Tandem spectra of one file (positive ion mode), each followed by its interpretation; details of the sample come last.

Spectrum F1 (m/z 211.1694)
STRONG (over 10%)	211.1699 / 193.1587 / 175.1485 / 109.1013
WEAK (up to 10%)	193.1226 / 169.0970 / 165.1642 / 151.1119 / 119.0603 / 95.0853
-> Composition C13H23O2+; not identified further. Eluted at 26.4 min.
Annotated peaks: 95.0853 C7H11+ (C6H12O2 lost) | 109.1013 C8H13+ (C5H10O2 lost) | 151.1119 C10H15O+ (C3H8O lost) | 165.1642 C12H21+ (CH2O2 lost) | 175.1485 C13H19+ (2 H2O lost) | 193.1587 C13H21O+ (H2O lost) | 211.1699 C13H23O2+ (precursor)
Possible structures for C13H22O2 [M+H]+ (probability): 6-pent-1-enyl-5-propyloxan-2-one, CCCC=CC1OC(=O)CCC1CCC (0.24) | 5-butyl-3-pentylideneoxolan-2-one, CCCCC=C1CC(CCCC)OC1=O (0.07) | 2-[(6S)-6-methyloctyl]-2H-uran-5-one, CCC(C)CCCCCC1C=CC(=O)O1 (0.07) | CCCCCCC=CCC1CCC(=O)O1 (in silico) (0.04) | other (0.58)

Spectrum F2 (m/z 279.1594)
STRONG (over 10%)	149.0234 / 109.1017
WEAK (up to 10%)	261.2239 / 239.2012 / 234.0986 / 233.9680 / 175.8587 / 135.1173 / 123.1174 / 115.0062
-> C16H23O4+; most likely C16H22O4 as [M+H]+. No structure assigned. Likely class: Benzene and substituted derivatives. Eluted at 26.6 min.
Annotated peaks: 109.1017 C8H13+ (C8H10O4 lost) | 123.1174 C9H15+ (C7H8O4 lost) | 135.1173 C10H15+ (C6H8O4 lost) | 149.0234 C8H5O3+ (C8H18O lost)
Possible structures for C16H22O4 [M+H]+ (probability): Dibutyl phthalate, CCCCOC(=O)c1ccccc1C(=O)OCCCC (0.30) | Octyl hydrogen phthalate, CCCCCCCCOC(=O)c1ccccc1C(=O)O (0.04) | Diisobutyl phthalate, CC(C)COC(=O)c1ccccc1C(=O)OCC(C)C (0.03) | other (0.63)

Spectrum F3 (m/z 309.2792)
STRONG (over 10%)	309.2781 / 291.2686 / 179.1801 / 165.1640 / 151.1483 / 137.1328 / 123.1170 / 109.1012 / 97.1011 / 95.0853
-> Composition C20H37O2+; not identified further. Eluted at 26.3 min.
Annotated peaks: 95.0853 C7H11+ | 97.1011 C7H13+ | 109.1012 C8H13+ | 123.1170 C9H15+ (C11H22O2 lost) | 137.1328 C10H17+ (C10H20O2 lost) | 151.1483 C11H19+ (C9H18O2 lost) | 165.1640 C12H21+ (C8H16O2 lost) | 179.1801 C13H23+ (C7H14O2 lost) | 291.2686 C20H35O+ (H2O lost) | 309.2781 C20H37O2+ (precursor)

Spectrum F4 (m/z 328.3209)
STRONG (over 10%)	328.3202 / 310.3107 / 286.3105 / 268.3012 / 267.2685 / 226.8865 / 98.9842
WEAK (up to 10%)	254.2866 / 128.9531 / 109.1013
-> C20H42NO2+; most likely C20H41NO2 as [M+H]+. No structure assigned. Eluted at 26.4 min.
Annotated peaks: 109.1013 C8H13+ | 267.2685 C18H35O+ (C2H7NO lost) | 268.3012 C18H38N+ (C2H4O2 lost) | 286.3105 C18H40NO+ (C2H2O lost) | 310.3107 C20H40NO+ (H2O lost) | 328.3202 C20H42NO2+ (precursor)

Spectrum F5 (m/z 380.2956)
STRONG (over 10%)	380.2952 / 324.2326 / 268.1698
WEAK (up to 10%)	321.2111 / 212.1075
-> C26H38NO+; most likely C26H37NO as [M+H]+. No structure assigned. Eluted at 26.6 min.
Annotated peaks: 212.1075 C14H14NO+ (C12H24 lost) | 268.1698 C18H22NO+ (C8H16 lost) | 324.2326 C22H30NO+ (C4H8 lost) | 380.2952 C26H38NO+ (precursor)
Possible structures for C26H37NO [M+H]+ (probability): 2-phenyl-N-(2,4,6-tritert-butylphenyl)acetamide, CC(C)(C)c1cc(C(C)(C)C)c(NC(=O)Cc2ccccc2)c(C(C)(C)C)c1 (0.22) | Cc1ccc(C(=O)Nc2c(C(C)(C)C)cc(C(C)(C)C)cc2C(C)(C)C)cc1 (in silico) (0.04) | other (0.74)

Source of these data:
Organism or sample type: Homo sapiens
Acquired on: LTQ Orbitrap Velos
Sample metadata: material: primary lung fibroblasts; time: 36 h; treatment: mock infection (no virus); method: lipidomics LC-MS/MS, positive mode, HSS T3, LTQ Orbitrap Velos
Study: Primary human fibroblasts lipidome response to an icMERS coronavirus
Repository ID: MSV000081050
